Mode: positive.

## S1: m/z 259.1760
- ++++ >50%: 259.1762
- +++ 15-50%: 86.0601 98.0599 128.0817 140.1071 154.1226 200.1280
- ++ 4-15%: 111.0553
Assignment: Likely formula C11H22N4O3 ([M+H]+, ion C11H23N4O3+). RT 154 s.
Possible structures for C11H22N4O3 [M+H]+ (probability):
- CC(C)CC(NC(=O)CCCN=C(N)N)C(=O)O (in silico): 20%
- none of these: 80%
Peaks:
- 86.0601: C4H8NO+
- 98.0599: C5H8NO+
- 111.0553: C5H7N2O+
- 128.0817: C5H10N3O+
- 140.1071: C8H14NO+
- 154.1226: C9H16NO+
- 200.1280: C10H18NO3+ (CH5N3 lost)
- 259.1762: C11H23N4O3+ (precursor)

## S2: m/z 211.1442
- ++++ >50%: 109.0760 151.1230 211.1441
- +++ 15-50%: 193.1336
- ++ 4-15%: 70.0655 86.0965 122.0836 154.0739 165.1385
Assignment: Likely formula C11H18N2O2 ([M+H]+, ion C11H19N2O2+). RT 261 s.
Peaks:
- 70.0655: C4H8N+
- 86.0965: C5H12N+
- 109.0760: C6H9N2+
- 122.0836: C7H10N2+•
- 151.1230: C9H15N2+ (C2H4O2 lost)
- 165.1385: C10H17N2+ (CH2O2 lost)
- 193.1336: C11H17N2O+ (H2O lost)
- 211.1441: C11H19N2O2+ (precursor)

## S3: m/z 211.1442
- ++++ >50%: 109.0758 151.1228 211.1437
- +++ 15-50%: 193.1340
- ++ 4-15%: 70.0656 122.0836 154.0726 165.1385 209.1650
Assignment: Likely formula C11H18N2O2 ([M+H]+, ion C11H19N2O2+). Class: Azoles. RT 263 s.
Peaks:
- 70.0656: C4H8N+
- 109.0758: C6H9N2+
- 122.0836: C7H10N2+•
- 151.1228: C9H15N2+ (C2H4O2 lost)
- 165.1385: C10H17N2+ (CH2O2 lost)
- 193.1340: C11H17N2O+ (H2O lost)
- 211.1437: C11H19N2O2+ (precursor)

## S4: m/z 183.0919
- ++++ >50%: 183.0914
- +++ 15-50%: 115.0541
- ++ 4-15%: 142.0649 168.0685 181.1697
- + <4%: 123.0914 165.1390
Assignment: Harman, Cc1nccc2c1[nH]c1ccccc12; C12H10N2, [M+H]+. No standard was run. Class: Harmala alkaloids. RT 311 s.
Possible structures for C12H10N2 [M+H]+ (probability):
- Harman, Cc1nccc2c1[nH]c1ccccc12: 91%
- none of these: 9%
Peaks:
- 115.0541: C9H7+ (C3H4N2 lost)
- 142.0649: C10H8N+ (C2H3N lost)
- 168.0685: C11H8N2+•
- 183.0914: C12H11N2+ (precursor)

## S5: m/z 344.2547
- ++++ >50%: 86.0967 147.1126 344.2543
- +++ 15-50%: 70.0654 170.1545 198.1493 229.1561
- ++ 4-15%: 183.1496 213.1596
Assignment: Likely formula C17H33N3O4 ([M+H]+, ion C17H34N3O4+). RT 320 s.
Peaks:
- 70.0654: C4H8N+
- 86.0967: C5H12N+
- 147.1126: C6H15N2O2+
- 170.1545: C10H20NO+
- 183.1496: C10H19N2O+
- 198.1493: C11H20NO2+
- 213.1596: C11H21N2O2+
- 229.1561: C14H19N3+•
- 344.2543: C17H34N3O4+ (precursor)

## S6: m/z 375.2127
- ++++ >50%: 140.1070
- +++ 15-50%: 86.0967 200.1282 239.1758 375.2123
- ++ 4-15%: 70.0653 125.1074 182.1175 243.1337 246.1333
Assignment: Likely formula C17H30N2O7 ([M+H]+, ion C17H31N2O7+). RT 331 s.
Peaks:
- 70.0653: C4H8N+
- 86.0967: C5H12N+
- 125.1074: C7H13N2+
- 140.1070: C8H14NO+
- 182.1175: C10H16NO2+
- 200.1282: C10H18NO3+
- 239.1758: C13H23N2O2+
- 243.1337: C11H19N2O4+
- 246.1333: C11H20NO5+
- 375.2123: C17H31N2O7+ (precursor)

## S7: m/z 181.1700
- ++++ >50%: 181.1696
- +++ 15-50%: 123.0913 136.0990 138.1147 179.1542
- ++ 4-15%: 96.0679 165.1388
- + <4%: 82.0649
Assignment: Likely formula C11H20N2 ([M+H]+, ion C11H21N2+). RT 332 s.
Possible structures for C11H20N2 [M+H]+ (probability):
- 2,5-bis(2-methylpropyl)-1H-imidazole, CC(C)Cc1cnc(CC(C)C)[nH]1: 8%
- 2,5-dibutyl-1H-imidazole, CCCCc1cnc(CCCC)[nH]1: 8%
- none of these: 84%
Peaks:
- 82.0649: C5H8N+ (C6H13N lost)
- 123.0913: C7H11N2+ (C4H10 lost)
- 165.1388: C10H17N2+ (CH4 lost)
- 181.1696: C11H21N2+ (precursor)

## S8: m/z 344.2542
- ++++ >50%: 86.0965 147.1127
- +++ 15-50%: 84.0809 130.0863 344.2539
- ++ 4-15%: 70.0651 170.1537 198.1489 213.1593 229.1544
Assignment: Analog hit: isoleucylisoleucyllysine | CCC(C)C(N)C(=O)NC(C(=O)NC(CCCCN)C(=O)O)C(C)CC | [M+H]+ | delta -29.0265 | -CH3N. That gives C17H33N3O4 ([M+H]+). Treat the relationship as a lead only. RT 336 s.
Peaks:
- 70.0651: C4H8N+
- 84.0809: C5H10N+
- 86.0965: C5H12N+
- 130.0863: C6H12NO2+
- 147.1127: C6H15N2O2+
- 170.1537: C10H20NO+
- 198.1489: C11H20NO2+
- 213.1593: C11H21N2O2+
- 344.2539: C17H34N3O4+ (precursor)

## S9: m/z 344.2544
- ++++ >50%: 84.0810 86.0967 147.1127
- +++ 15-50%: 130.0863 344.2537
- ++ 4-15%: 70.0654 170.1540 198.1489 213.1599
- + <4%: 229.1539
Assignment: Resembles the [M+H]+ spectrum of isoleucylisoleucyllysine (CCC(C)C(N)C(=O)NC(C(=O)NC(CCCCN)C(=O)O)C(C)CC, m/z 373.2809); the precursor differs by -CH3N. Formula C17H33N3O4, [M+H]+. The link is tentative. RT 338 s.
Peaks:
- 70.0654: C4H8N+
- 84.0810: C5H10N+
- 86.0967: C5H12N+
- 130.0863: C6H12NO2+
- 147.1127: C6H15N2O2+
- 170.1540: C10H20NO+
- 198.1489: C11H20NO2+
- 213.1599: C11H21N2O2+
- 344.2537: C17H34N3O4+ (precursor)

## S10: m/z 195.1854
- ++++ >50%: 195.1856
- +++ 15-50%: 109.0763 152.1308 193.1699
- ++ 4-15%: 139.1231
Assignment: Composition C12H23N2+; not identified further. RT 350 s.
Peaks:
- 109.0763: C6H9N2+ (C6H14 lost)
- 139.1231: C8H15N2+ (C4H8 lost)
- 195.1856: C12H23N2+ (precursor)

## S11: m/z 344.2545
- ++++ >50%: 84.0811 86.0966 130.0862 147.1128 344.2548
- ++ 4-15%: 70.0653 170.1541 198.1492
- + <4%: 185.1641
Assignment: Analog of isoleucylisoleucyllysine (CCC(C)C(N)C(=O)NC(C(=O)NC(CCCCN)C(=O)O)C(C)CC); mass difference -29.0265, -CH3N. Formula C17H33N3O4, [M+H]+. The scaffold is a hypothesis. RT 351 s.
Peaks:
- 70.0653: C4H8N+
- 84.0811: C5H10N+
- 86.0966: C5H12N+
- 130.0862: C6H12NO2+
- 147.1128: C6H15N2O2+
- 170.1541: C10H20NO+
- 198.1492: C11H20NO2+
- 344.2548: C17H34N3O4+ (precursor)

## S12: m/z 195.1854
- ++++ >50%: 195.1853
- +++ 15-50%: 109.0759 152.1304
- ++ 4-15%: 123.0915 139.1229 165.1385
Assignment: Composition C12H23N2+; not identified further. Class: Azoles. RT 374 s.
Peaks:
- 109.0759: C6H9N2+ (C6H14 lost)
- 123.0915: C7H11N2+ (C5H12 lost)
- 139.1229: C8H15N2+ (C4H8 lost)
- 165.1385: C10H17N2+ (C2H6 lost)
- 195.1853: C12H23N2+ (precursor)

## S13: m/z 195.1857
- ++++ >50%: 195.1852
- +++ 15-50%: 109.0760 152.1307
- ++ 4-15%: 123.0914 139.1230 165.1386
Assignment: Composition C12H23N2+; not identified further. RT 390 s.
Peaks:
- 109.0760: C6H9N2+ (C6H14 lost)
- 123.0914: C7H11N2+ (C5H12 lost)
- 139.1230: C8H15N2+ (C4H8 lost)
- 165.1386: C10H17N2+ (C2H6 lost)
- 195.1852: C12H23N2+ (precursor)

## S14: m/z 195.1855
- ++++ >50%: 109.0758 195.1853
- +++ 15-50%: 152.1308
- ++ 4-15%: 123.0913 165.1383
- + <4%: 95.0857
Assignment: Composition C12H23N2+; not identified further. RT 391 s.
Peaks:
- 109.0758: C6H9N2+ (C6H14 lost)
- 123.0913: C7H11N2+ (C5H12 lost)
- 165.1383: C10H17N2+ (C2H6 lost)
- 195.1853: C12H23N2+ (precursor)

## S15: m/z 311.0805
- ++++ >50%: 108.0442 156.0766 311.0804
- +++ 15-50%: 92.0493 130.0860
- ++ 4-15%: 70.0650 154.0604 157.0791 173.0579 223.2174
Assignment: [M+H]+ of C12H14N4O4S. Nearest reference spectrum Sulfadimethoxine, COc1cc(NS(=O)(=O)c2ccc(N)cc2)nc(OC)n1; the fit is partial, so an isomer is as likely. RT 421 s.
Peaks:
- 92.0493: C6H6N+
- 108.0442: C6H6NO+
- 154.0604: C6H8N3O2+
- 156.0766: C6H10N3O2+
- 173.0579: C9H7N3O+•
- 311.0804: C12H15N4O4S+ (precursor)

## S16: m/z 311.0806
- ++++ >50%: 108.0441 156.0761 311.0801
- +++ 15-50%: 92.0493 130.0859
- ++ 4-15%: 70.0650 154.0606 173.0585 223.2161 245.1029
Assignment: Level 3: C12H14N4O4S | [M+H]+ | Sulfadimethoxine or isomer | COc1cc(NS(=O)(=O)c2ccc(N)cc2)nc(OC)n1. RT 423 s.
Peaks:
- 92.0493: C6H6N+
- 108.0441: C6H6NO+
- 154.0606: C6H8N3O2+
- 156.0761: C6H10N3O2+
- 245.1029: C12H13N4O2+ (H2O2S lost)
- 311.0801: C12H15N4O4S+ (precursor)

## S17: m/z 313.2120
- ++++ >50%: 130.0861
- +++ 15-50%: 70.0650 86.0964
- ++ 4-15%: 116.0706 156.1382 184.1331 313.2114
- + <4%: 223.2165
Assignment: Likely formula C16H28N2O4 ([M+H]+, ion C16H29N2O4+). RT 427 s.
Possible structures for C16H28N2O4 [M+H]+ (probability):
- CCCC(=O)NC(C(=O)N1CCCC1C(=O)OC)C(C)CC (in silico): 11%
- CCCC(=O)NC(CC(C)C)C(=O)N1CCCC1C(=O)OC (in silico): 3%
- none of these: 86%
Peaks:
- 70.0650: C4H8N+
- 86.0964: C5H12N+
- 116.0706: C5H10NO2+
- 130.0861: C6H12NO2+
- 156.1382: C9H18NO+
- 184.1331: C10H18NO2+
- 313.2114: C16H29N2O4+ (precursor)

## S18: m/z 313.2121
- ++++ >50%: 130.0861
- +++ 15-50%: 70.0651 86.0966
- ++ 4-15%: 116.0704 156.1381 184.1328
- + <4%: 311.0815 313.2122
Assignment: Likely formula C16H28N2O4 ([M+H]+, ion C16H29N2O4+). Class: Carboxylic acids and derivatives. RT 428 s.
Possible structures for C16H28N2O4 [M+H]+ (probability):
- CCCC(=O)NC(C(=O)N1CCCC1C(=O)OC)C(C)CC (in silico): 11%
- CCCC(=O)NC(CC(C)C)C(=O)N1CCCC1C(=O)OC (in silico): 3%
- none of these: 86%
Peaks:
- 70.0651: C4H8N+
- 86.0966: C5H12N+
- 116.0704: C5H10NO2+
- 130.0861: C6H12NO2+
- 156.1381: C9H18NO+
- 184.1328: C10H18NO2+
- 313.2122: C16H29N2O4+ (precursor)

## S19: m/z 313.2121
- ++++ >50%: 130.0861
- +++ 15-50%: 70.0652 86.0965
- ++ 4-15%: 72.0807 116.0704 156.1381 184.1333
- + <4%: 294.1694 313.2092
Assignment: Likely formula C16H28N2O4 ([M+H]+, ion C16H29N2O4+). Class: Carboxylic acids and derivatives. RT 429 s.
Possible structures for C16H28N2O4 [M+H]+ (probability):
- CCCC(=O)NC(C(=O)N1CCCC1C(=O)OC)C(C)CC (in silico): 11%
- CCCC(=O)NC(CC(C)C)C(=O)N1CCCC1C(=O)OC (in silico): 3%
- none of these: 86%
Peaks:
- 70.0652: C4H8N+
- 72.0807: C4H10N+
- 86.0965: C5H12N+
- 116.0704: C5H10NO2+
- 130.0861: C6H12NO2+
- 156.1381: C9H18NO+
- 184.1333: C10H18NO2+
- 313.2092: C16H29N2O4+ (precursor)

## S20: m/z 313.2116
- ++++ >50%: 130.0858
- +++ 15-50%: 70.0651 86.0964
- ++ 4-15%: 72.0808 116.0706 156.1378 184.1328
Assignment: Likely formula C16H28N2O4 ([M+H]+, ion C16H29N2O4+). RT 433 s.
Possible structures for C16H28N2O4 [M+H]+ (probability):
- CCCC(=O)NC(C(=O)N1CCCC1C(=O)OC)C(C)CC (in silico): 11%
- CCCC(=O)NC(CC(C)C)C(=O)N1CCCC1C(=O)OC (in silico): 3%
- none of these: 86%
Peaks:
- 70.0651: C4H8N+
- 72.0808: C4H10N+
- 86.0964: C5H12N+
- 116.0706: C5H10NO2+
- 130.0858: C6H12NO2+
- 156.1378: C9H18NO+
- 184.1328: C10H18NO2+

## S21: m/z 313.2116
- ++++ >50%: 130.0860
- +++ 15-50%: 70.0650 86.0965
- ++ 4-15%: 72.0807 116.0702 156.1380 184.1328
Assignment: Likely formula C16H28N2O4 ([M+H]+, ion C16H29N2O4+). Class: Carboxylic acids and derivatives. RT 434 s.
Possible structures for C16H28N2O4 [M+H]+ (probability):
- CCCC(=O)NC(C(=O)N1CCCC1C(=O)OC)C(C)CC (in silico): 11%
- CCCC(=O)NC(CC(C)C)C(=O)N1CCCC1C(=O)OC (in silico): 3%
- none of these: 86%
Peaks:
- 70.0650: C4H8N+
- 72.0807: C4H10N+
- 86.0965: C5H12N+
- 116.0702: C5H10NO2+
- 130.0860: C6H12NO2+
- 156.1380: C9H18NO+
- 184.1328: C10H18NO2+

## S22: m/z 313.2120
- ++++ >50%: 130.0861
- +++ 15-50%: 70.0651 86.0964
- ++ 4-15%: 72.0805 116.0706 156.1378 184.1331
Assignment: Likely formula C16H28N2O4 ([M+H]+, ion C16H29N2O4+). Class: Carboxylic acids and derivatives. RT 436 s.
Possible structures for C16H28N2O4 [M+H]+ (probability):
- CCCC(=O)NC(C(=O)N1CCCC1C(=O)OC)C(C)CC (in silico): 11%
- CCCC(=O)NC(CC(C)C)C(=O)N1CCCC1C(=O)OC (in silico): 3%
- none of these: 86%
Peaks:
- 70.0651: C4H8N+
- 72.0805: C4H10N+
- 86.0964: C5H12N+
- 116.0706: C5H10NO2+
- 130.0861: C6H12NO2+
- 156.1378: C9H18NO+
- 184.1331: C10H18NO2+

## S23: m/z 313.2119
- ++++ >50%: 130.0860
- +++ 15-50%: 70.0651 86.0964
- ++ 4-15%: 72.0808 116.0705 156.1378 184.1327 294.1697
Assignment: Likely formula C16H28N2O4 ([M+H]+, ion C16H29N2O4+). RT 448 s.
Possible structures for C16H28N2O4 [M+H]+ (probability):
- CCCC(=O)NC(C(=O)N1CCCC1C(=O)OC)C(C)CC (in silico): 11%
- CCCC(=O)NC(CC(C)C)C(=O)N1CCCC1C(=O)OC (in silico): 3%
- none of these: 86%
Peaks:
- 70.0651: C4H8N+
- 72.0808: C4H10N+
- 86.0964: C5H12N+
- 116.0705: C5H10NO2+
- 130.0860: C6H12NO2+
- 156.1378: C9H18NO+
- 184.1327: C10H18NO2+

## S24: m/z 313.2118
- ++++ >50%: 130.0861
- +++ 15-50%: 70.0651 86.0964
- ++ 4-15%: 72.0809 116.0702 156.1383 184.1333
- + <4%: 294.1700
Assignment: Likely formula C16H28N2O4 ([M+H]+, ion C16H29N2O4+). RT 451 s.
Possible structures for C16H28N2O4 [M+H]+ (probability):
- CCCC(=O)NC(C(=O)N1CCCC1C(=O)OC)C(C)CC (in silico): 11%
- CCCC(=O)NC(CC(C)C)C(=O)N1CCCC1C(=O)OC (in silico): 3%
- none of these: 86%
Peaks:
- 70.0651: C4H8N+
- 72.0809: C4H10N+
- 86.0964: C5H12N+
- 116.0702: C5H10NO2+
- 130.0861: C6H12NO2+
- 156.1383: C9H18NO+
- 184.1333: C10H18NO2+

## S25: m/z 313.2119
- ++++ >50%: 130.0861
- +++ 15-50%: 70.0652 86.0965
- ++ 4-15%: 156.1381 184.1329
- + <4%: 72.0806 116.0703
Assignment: Likely formula C16H28N2O4 ([M+H]+, ion C16H29N2O4+). RT 463 s.
Possible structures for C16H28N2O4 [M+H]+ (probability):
- CCCC(=O)NC(C(=O)N1CCCC1C(=O)OC)C(C)CC (in silico): 11%
- CCCC(=O)NC(CC(C)C)C(=O)N1CCCC1C(=O)OC (in silico): 3%
- none of these: 86%
Peaks:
- 70.0652: C4H8N+
- 86.0965: C5H12N+
- 130.0861: C6H12NO2+
- 156.1381: C9H18NO+
- 184.1329: C10H18NO2+

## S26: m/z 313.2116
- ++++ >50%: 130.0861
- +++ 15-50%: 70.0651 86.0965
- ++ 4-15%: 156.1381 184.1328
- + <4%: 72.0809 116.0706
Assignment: Likely formula C16H28N2O4 ([M+H]+, ion C16H29N2O4+). RT 465 s.
Possible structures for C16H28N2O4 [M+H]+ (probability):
- CCCC(=O)NC(C(=O)N1CCCC1C(=O)OC)C(C)CC (in silico): 11%
- CCCC(=O)NC(CC(C)C)C(=O)N1CCCC1C(=O)OC (in silico): 3%
- none of these: 86%
Peaks:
- 70.0651: C4H8N+
- 86.0965: C5H12N+
- 130.0861: C6H12NO2+
- 156.1381: C9H18NO+
- 184.1328: C10H18NO2+

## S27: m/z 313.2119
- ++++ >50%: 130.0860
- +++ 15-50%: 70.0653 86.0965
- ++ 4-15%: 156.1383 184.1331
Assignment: Likely formula C16H28N2O4 ([M+H]+, ion C16H29N2O4+). RT 466 s.
Possible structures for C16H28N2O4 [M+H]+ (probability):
- CCCC(=O)NC(C(=O)N1CCCC1C(=O)OC)C(C)CC (in silico): 11%
- CCCC(=O)NC(CC(C)C)C(=O)N1CCCC1C(=O)OC (in silico): 3%
- none of these: 86%
Peaks:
- 70.0653: C4H8N+
- 86.0965: C5H12N+
- 130.0860: C6H12NO2+
- 156.1383: C9H18NO+
- 184.1331: C10H18NO2+

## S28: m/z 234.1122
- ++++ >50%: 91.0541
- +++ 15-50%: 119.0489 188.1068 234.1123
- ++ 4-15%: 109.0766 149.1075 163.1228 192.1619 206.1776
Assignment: Likely formula C13H15NO3 ([M+H]+, ion C13H16NO3+). RT 467 s.
Peaks:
- 91.0541: C7H7+
- 119.0489: C8H7O+
- 188.1068: C12H14NO+ (CH2O2 lost)
- 234.1123: C13H16NO3+ (precursor)

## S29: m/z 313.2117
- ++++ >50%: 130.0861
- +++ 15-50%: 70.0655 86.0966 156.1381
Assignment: Likely formula C16H28N2O4 ([M+H]+, ion C16H29N2O4+). RT 477 s.
Possible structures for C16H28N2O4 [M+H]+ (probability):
- CCCC(=O)NC(C(=O)N1CCCC1C(=O)OC)C(C)CC (in silico): 11%
- CCCC(=O)NC(CC(C)C)C(=O)N1CCCC1C(=O)OC (in silico): 3%
- none of these: 86%
Peaks:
- 70.0655: C4H8N+
- 86.0966: C5H12N+
- 130.0861: C6H12NO2+
- 156.1381: C9H18NO+

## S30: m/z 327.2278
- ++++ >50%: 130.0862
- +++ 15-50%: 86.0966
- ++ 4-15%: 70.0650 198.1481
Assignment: Likely formula C17H30N2O4 ([M+H]+, ion C17H31N2O4+). RT 478 s.
Peaks:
- 70.0650: C4H8N+
- 86.0966: C5H12N+
- 130.0862: C6H12NO2+
- 198.1481: C11H20NO2+

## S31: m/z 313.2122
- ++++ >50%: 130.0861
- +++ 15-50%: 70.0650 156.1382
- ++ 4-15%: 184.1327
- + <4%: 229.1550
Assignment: Likely formula C16H28N2O4 ([M+H]+, ion C16H29N2O4+). RT 479 s.
Possible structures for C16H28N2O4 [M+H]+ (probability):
- CCCC(=O)NC(C(=O)N1CCCC1C(=O)OC)C(C)CC (in silico): 11%
- CCCC(=O)NC(CC(C)C)C(=O)N1CCCC1C(=O)OC (in silico): 3%
- none of these: 86%
Peaks:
- 70.0650: C4H8N+
- 130.0861: C6H12NO2+
- 156.1382: C9H18NO+
- 184.1327: C10H18NO2+

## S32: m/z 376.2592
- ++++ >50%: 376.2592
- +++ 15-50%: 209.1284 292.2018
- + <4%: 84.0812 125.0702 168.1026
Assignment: Likely formula C21H33N3O3 ([M+H]+, ion C21H34N3O3+). RT 586 s.
Possible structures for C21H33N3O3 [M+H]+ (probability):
- CC(C)(C)C(=O)Nc1cc(NC(=O)C(C)(C)C)cc(NC(=O)C(C)(C)C)c1: 47%
- N-[3,5-bis(3-methylbutanoylamino)phenyl]-3-methylbutanamide, CC(C)CC(=O)Nc1cc(NC(=O)CC(C)C)cc(NC(=O)CC(C)C)c1: 12%
- none of these: 41%
Peaks:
- 84.0812: C5H10N+
- 125.0702: C6H9N2O+
- 168.1026: C9H14NO2+
- 209.1284: C11H17N2O2+
- 292.2018: C16H26N3O2+ (C5H8O lost)
- 376.2592: C21H34N3O3+ (precursor)

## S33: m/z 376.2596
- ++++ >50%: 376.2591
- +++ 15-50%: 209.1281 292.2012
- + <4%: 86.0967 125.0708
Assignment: Likely formula C21H33N3O3 ([M+H]+, ion C21H34N3O3+). RT 587 s.
Possible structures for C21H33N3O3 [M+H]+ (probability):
- CC(C)(C)C(=O)Nc1cc(NC(=O)C(C)(C)C)cc(NC(=O)C(C)(C)C)c1: 47%
- N-[3,5-bis(3-methylbutanoylamino)phenyl]-3-methylbutanamide, CC(C)CC(=O)Nc1cc(NC(=O)CC(C)C)cc(NC(=O)CC(C)C)c1: 12%
- none of these: 41%
Peaks:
- 86.0967: C5H12N+
- 125.0708: C6H9N2O+
- 209.1281: C11H17N2O2+
- 292.2012: C16H26N3O2+ (C5H8O lost)
- 376.2591: C21H34N3O3+ (precursor)

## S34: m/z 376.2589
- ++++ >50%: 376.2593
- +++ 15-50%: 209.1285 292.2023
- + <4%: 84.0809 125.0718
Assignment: Likely formula C21H33N3O3 ([M+H]+, ion C21H34N3O3+). RT 589 s.
Possible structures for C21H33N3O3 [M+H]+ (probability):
- CC(C)(C)C(=O)Nc1cc(NC(=O)C(C)(C)C)cc(NC(=O)C(C)(C)C)c1: 47%
- N-[3,5-bis(3-methylbutanoylamino)phenyl]-3-methylbutanamide, CC(C)CC(=O)Nc1cc(NC(=O)CC(C)C)cc(NC(=O)CC(C)C)c1: 12%
- none of these: 41%
Peaks:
- 84.0809: C5H10N+
- 125.0718: C6H9N2O+
- 209.1285: C11H17N2O2+
- 292.2023: C16H26N3O2+ (C5H8O lost)
- 376.2593: C21H34N3O3+ (precursor)

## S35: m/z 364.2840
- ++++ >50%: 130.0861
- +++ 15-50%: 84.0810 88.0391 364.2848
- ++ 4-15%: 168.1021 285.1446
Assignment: Composition C22H38NO3+; not identified further. RT 594 s.
Peaks:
- 84.0810: C5H10N+
- 88.0391: C3H6NO2+
- 130.0861: C6H12NO2+
- 168.1021: C9H14NO2+
- 364.2848: C22H38NO3+ (precursor)

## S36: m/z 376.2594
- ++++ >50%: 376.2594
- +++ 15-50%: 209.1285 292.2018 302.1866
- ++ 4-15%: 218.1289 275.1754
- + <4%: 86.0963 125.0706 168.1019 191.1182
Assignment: Composition C21H34N3O3+; not identified further. Class: Benzene and substituted derivatives. RT 616 s.
Peaks:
- 86.0963: C5H12N+
- 125.0706: C6H9N2O+
- 168.1019: C9H14NO2+
- 191.1182: C11H15N2O+
- 209.1285: C11H17N2O2+
- 218.1289: C12H16N3O+
- 275.1754: C16H23N2O2+
- 292.2018: C16H26N3O2+ (C5H8O lost)
- 302.1866: C17H24N3O2+ (C4H10O lost)
- 376.2594: C21H34N3O3+ (precursor)

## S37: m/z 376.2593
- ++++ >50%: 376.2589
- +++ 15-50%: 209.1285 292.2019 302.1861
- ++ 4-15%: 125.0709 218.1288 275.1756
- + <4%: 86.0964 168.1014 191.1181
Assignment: Composition C21H34N3O3+; not identified further. Class: Benzene and substituted derivatives. RT 618 s.
Peaks:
- 86.0964: C5H12N+
- 125.0709: C6H9N2O+
- 168.1014: C9H14NO2+
- 191.1181: C11H15N2O+
- 209.1285: C11H17N2O2+
- 218.1288: C12H16N3O+
- 275.1756: C16H23N2O2+
- 292.2019: C16H26N3O2+ (C5H8O lost)
- 302.1861: C17H24N3O2+ (C4H10O lost)
- 376.2589: C21H34N3O3+ (precursor)

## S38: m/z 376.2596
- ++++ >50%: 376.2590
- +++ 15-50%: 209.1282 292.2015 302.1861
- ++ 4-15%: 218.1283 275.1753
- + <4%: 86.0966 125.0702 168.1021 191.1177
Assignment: Composition C21H34N3O3+; not identified further. Class: Benzene and substituted derivatives. RT 619 s.
Peaks:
- 86.0966: C5H12N+
- 125.0702: C6H9N2O+
- 168.1021: C9H14NO2+
- 191.1177: C11H15N2O+
- 209.1282: C11H17N2O2+
- 218.1283: C12H16N3O+
- 275.1753: C16H23N2O2+
- 292.2015: C16H26N3O2+ (C5H8O lost)
- 302.1861: C17H24N3O2+ (C4H10O lost)
- 376.2590: C21H34N3O3+ (precursor)

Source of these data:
Source: Pseudoalteromonas
Instrument: impact II
Sample metadata: extract: Lyophilized; strain: Cnat-2-18; medium: agar
Data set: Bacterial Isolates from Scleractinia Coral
